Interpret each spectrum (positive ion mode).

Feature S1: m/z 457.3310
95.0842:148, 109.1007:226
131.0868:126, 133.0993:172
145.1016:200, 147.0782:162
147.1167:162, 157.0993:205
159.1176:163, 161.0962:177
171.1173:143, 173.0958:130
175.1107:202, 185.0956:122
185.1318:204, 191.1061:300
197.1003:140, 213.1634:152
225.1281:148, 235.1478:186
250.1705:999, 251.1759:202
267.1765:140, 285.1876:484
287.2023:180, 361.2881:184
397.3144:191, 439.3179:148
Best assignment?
Composition C29H45O4+; not identified further. RT = 4.4 min.
Peaks:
  m/z 109.1007 C8H13+
  m/z 145.1016 C11H13+
  m/z 147.1167 C11H15+
  m/z 159.1176 C12H15+
  m/z 161.0962 C11H13O+
  m/z 171.1173 C13H15+
  m/z 173.0958 C12H13O+
  m/z 175.1107 C12H15O+
  m/z 185.0956 C13H13O+
  m/z 185.1318 C14H17+
  m/z 191.1061 C12H15O2+
  m/z 213.1634 C16H21+
  m/z 225.1281 C16H17O+
  m/z 235.1478 C18H19+
  m/z 250.1705 C19H22+•
  m/z 361.2881 C27H37+ (loss of C2H8O4)
Chance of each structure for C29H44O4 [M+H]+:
  Callystatin A, CCC(C=CC1CC=CC(=O)O1)=CC(C)CC=CC(C)=CC(C)C(=O)C(C)C(O)C(C)CC: 0.46
  other: 0.54

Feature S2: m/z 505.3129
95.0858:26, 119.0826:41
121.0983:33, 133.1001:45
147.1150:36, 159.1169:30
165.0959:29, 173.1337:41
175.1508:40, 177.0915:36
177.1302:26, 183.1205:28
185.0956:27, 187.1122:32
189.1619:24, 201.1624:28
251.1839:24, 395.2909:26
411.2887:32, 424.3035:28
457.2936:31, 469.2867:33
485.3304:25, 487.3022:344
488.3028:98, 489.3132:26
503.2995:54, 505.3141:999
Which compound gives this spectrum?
Composition C27H46NaO7+; not identified further. Likely class: Steroids and steroid derivatives. RT = 5.1 min.
Peaks:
  m/z 95.0858 C7H11+
  m/z 133.1001 C10H13+
  m/z 159.1169 C12H15+
  m/z 177.0915 C11H13O2+
  m/z 185.0956 C13H13O+
  m/z 187.1122 C13H15O+
  m/z 251.1839 C12H27O5+
  m/z 395.2909 C25H40NaO2+
  m/z 457.2936 C26H42NaO5+ (loss of CH4O2)
  m/z 487.3022 C27H44NaO6+ (loss of H2O)
  m/z 505.3141 C27H46NaO7+ precursor

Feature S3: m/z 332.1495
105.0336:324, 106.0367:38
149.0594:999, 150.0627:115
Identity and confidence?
[M+NH4]+ of C18H18O5: Diethylene glycol dibenzoate, O=C(OCCOCCOC(=O)c1ccccc1)c1ccccc1. Likely class: Benzene and substituted derivatives. RT = 5.6 min.
Peaks:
  m/z 105.0336 C7H5O+ benzoyl
  m/z 149.0594 C9H9O2+ (*CCOC(=O)c1ccccc1)
Chance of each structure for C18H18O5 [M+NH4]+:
  Diethylene glycol dibenzoate, O=C(OCCOCCOC(=O)c1ccccc1)c1ccccc1: 0.97
  other: 0.03

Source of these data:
Organism or sample type: Atta texana
Mass spectrometer: maXis
Material: fungus garden
Setting: fungus garden layer C
Method: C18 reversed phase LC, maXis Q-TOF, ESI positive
Extract: dichloromethane-methanol (2:1)
Data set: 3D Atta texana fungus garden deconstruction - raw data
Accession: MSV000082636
